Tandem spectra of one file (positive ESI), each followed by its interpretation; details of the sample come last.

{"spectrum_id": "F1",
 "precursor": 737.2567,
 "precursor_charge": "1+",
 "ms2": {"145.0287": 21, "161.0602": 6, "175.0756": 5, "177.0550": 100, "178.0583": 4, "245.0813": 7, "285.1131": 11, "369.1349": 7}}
The ion is C42H41O12+. Class: Diarylheptanoids. Retention time: 10.4 min.
Peak assignments: m/z 145.0287 C9H5O2+; m/z 161.0602 C10H9O2+; m/z 175.0756 C11H11O2+; m/z 177.0550 C10H9O3+; m/z 245.0813 C14H13O4+; m/z 285.1131 C17H17O4+; m/z 369.1349 C21H21O6+
Structure candidates for C21H20O6 [2M+H]+, most likely first: curcumin, COc1cc(C=CC(=O)CC(=O)C=Cc2ccc(O)c(OC)c2)ccc1O, p=0.30; not listed, p=0.70

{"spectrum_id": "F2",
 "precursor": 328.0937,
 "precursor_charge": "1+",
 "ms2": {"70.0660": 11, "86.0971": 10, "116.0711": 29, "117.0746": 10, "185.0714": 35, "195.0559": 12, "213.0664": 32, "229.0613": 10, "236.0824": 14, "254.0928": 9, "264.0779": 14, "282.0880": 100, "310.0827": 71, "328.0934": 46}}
C16H14N3O5+; most likely C16H13N3O5 as [M+H]+. No structure assigned. Retention time: 7.8 min.
Peak assignments: m/z 70.0660 C4H8N+; m/z 185.0714 C11H9N2O+; m/z 195.0559 C12H7N2O+; m/z 213.0664 C12H9N2O2+; m/z 229.0613 C12H9N2O3+ (C4H5NO2 lost); m/z 236.0824 C14H10N3O+ (C2H4O4 lost); m/z 254.0928 C14H12N3O2+ (C2H2O3 lost); m/z 264.0779 C15H10N3O2+ (CH2O2 + H2O lost); m/z 282.0880 C15H12N3O3+ (CH2O2 lost); m/z 310.0827 C16H12N3O4+ (H2O lost); m/z 328.0934 C16H14N3O5+ (precursor)

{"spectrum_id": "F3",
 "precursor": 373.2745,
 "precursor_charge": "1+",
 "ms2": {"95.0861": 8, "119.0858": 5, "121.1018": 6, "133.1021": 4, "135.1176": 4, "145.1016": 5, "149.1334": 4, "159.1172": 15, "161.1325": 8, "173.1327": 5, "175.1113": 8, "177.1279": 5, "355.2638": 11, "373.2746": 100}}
The ion is C24H37O3+. Retention time: 10.3 min.
Peak assignments: m/z 95.0861 C7H11+; m/z 119.0858 C9H11+; m/z 121.1018 C9H13+; m/z 133.1021 C10H13+; m/z 135.1176 C10H15+; m/z 145.1016 C11H13+; m/z 149.1334 C11H17+; m/z 159.1172 C12H15+; m/z 161.1325 C12H17+; m/z 173.1327 C13H17+; m/z 175.1113 C12H15O+; m/z 177.1279 C12H17O+; m/z 355.2638 C24H35O2+ (H2O lost); m/z 373.2746 C24H37O3+ (precursor)

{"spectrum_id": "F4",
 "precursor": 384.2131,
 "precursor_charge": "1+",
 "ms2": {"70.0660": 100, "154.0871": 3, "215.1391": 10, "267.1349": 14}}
C18H30N3O6+; most likely C18H29N3O6 as [M+H]+. No structure assigned. Retention time: 7.0 min.
Peak assignments: m/z 70.0660 C4H8N+; m/z 215.1391 C10H19N2O3+; m/z 267.1349 C13H19N2O4+

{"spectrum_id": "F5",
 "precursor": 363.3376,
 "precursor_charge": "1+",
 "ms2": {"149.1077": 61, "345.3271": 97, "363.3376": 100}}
C23H43N2O+; most likely C23H42N2O as [M+H]+. No structure assigned. Retention time: 10.6 min.
Peak assignments: m/z 149.1077 C9H13N2+; m/z 345.3271 C23H41N2+ (H2O lost); m/z 363.3376 C23H43N2O+ (precursor)

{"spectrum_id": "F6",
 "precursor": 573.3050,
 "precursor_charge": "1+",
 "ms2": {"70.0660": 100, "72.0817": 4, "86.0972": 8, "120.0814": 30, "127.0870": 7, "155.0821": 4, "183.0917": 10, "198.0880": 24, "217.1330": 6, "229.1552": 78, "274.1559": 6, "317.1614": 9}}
C28H41N6O7+; most likely C28H40N6O7 as [M+H]+. No structure assigned. Retention time: 6.7 min.
Peak assignments: m/z 70.0660 C4H8N+; m/z 86.0972 C5H12N+; m/z 120.0814 C8H10N+; m/z 127.0870 C6H11N2O+; m/z 155.0821 C7H11N2O2+; m/z 183.0917 C12H11N2+; m/z 198.0880 C8H12N3O3+; m/z 229.1552 C11H21N2O3+; m/z 274.1559 C15H20N3O2+

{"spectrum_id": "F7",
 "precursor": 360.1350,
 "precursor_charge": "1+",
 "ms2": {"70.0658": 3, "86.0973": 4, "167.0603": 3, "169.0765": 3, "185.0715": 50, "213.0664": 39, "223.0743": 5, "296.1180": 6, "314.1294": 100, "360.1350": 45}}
The ion is C21H18N3O3+. Class: Carboxylic acids and derivatives. Retention time: 10.6 min.
Peak assignments: m/z 185.0715 C11H9N2O+; m/z 213.0664 C12H9N2O2+; m/z 296.1180 C20H14N3+ (CH2O2 + H2O lost); m/z 314.1294 C20H16N3O+ (CH2O2 lost); m/z 360.1350 C21H18N3O3+ (precursor)

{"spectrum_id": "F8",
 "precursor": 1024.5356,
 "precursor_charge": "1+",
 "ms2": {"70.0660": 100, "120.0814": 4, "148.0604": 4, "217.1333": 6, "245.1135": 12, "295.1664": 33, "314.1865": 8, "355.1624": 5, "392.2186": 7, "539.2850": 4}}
No confident match or formula. Retention time: 9.1 min.

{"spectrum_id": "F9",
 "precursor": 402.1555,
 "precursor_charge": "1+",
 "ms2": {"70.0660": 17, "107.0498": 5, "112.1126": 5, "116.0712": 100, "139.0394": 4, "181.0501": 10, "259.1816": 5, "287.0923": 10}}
C21H24NO7+; most likely C21H23NO7 as [M+H]+. No structure assigned. Retention time: 6.4 min.
Peak assignments: m/z 70.0660 C4H8N+; m/z 107.0498 C7H7O+; m/z 112.1126 C7H14N+; m/z 116.0712 C5H10NO2+; m/z 139.0394 C7H7O3+; m/z 181.0501 C9H9O4+; m/z 287.0923 C16H15O5+
Structure candidates for C21H23NO7 [M+H]+, most likely first: O=C(CCc1ccc(O)cc1)c1c(O)cc(O)c(CN2CCCC2C(=O)O)c1O (in silico), p=0.20; not listed, p=0.80

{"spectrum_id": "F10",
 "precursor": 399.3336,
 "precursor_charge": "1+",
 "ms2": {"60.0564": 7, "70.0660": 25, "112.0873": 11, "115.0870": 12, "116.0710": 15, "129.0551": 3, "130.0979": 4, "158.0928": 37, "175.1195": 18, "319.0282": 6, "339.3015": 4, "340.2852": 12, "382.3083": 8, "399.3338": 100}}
C21H43N4O3+; most likely C21H42N4O3 as [M+H]+. No structure assigned. Class: Carboxylic acids and derivatives. Retention time: 9.4 min.
Peak assignments: m/z 70.0660 C4H8N+; m/z 112.0873 C5H10N3+; m/z 115.0870 C5H11N2O+; m/z 116.0710 C5H10NO2+; m/z 129.0551 C6H9O3+; m/z 130.0979 C5H12N3O+; m/z 158.0928 C6H12N3O2+; m/z 175.1195 C6H15N4O2+; m/z 339.3015 C20H39N2O2+ (CH4N2O lost); m/z 340.2852 C20H38NO3+ (CH5N3 lost); m/z 382.3083 C21H40N3O3+ (NH3 lost); m/z 399.3338 C21H43N4O3+ (precursor)

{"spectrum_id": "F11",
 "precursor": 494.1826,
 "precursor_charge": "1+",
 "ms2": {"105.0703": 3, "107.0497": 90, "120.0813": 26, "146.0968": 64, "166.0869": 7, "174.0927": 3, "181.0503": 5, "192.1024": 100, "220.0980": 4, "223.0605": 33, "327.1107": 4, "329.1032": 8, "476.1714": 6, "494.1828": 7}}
The ion is C27H28NO8+. Class: Carboxylic acids and derivatives. Retention time: 7.8 min.
Peak assignments: m/z 107.0497 C7H7O+; m/z 120.0813 C8H10N+; m/z 146.0968 C10H12N+; m/z 166.0869 C9H12NO2+; m/z 181.0503 C9H9O4+; m/z 192.1024 C11H14NO2+; m/z 223.0605 C11H11O5+; m/z 329.1032 C18H17O6+; m/z 476.1714 C27H26NO7+ (H2O lost); m/z 494.1828 C27H28NO8+ (precursor)

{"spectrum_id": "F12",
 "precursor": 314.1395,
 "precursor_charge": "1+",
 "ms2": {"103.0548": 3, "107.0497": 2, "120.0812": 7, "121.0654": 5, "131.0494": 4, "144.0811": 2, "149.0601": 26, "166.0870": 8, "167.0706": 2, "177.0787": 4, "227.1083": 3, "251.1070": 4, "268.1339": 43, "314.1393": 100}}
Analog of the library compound (O=C(O)C(Cc1ccccc1)NC(C(=O)O)c1ccccc1); mass difference +14.0157, +CH2. (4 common, 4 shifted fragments) Likely C18H19NO4, observed as [M+H]+. The link is tentative. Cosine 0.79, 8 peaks. Retention time: 6.5 min.
Peak assignments: m/z 103.0548 C8H7+; m/z 107.0497 C7H7O+; m/z 120.0812 C8H10N+; m/z 121.0654 C8H9O+; m/z 131.0494 C9H7O+; m/z 144.0811 C10H10N+; m/z 149.0601 C9H9O2+; m/z 166.0870 C9H12NO2+; m/z 167.0706 C9H11O3+; m/z 268.1339 C17H18NO2+ (CH2O2 lost); m/z 314.1393 C18H20NO4+ (precursor)

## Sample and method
Source: Bacteroides vulgatus
MS platform: Q Exactive
Run details: treatment: chemical mixture added; extract: methanol-water 1:1; method: C18 reverse phase, positive ESI, Q Exactive; strain: ATCC 8482; time: 6 h
Title: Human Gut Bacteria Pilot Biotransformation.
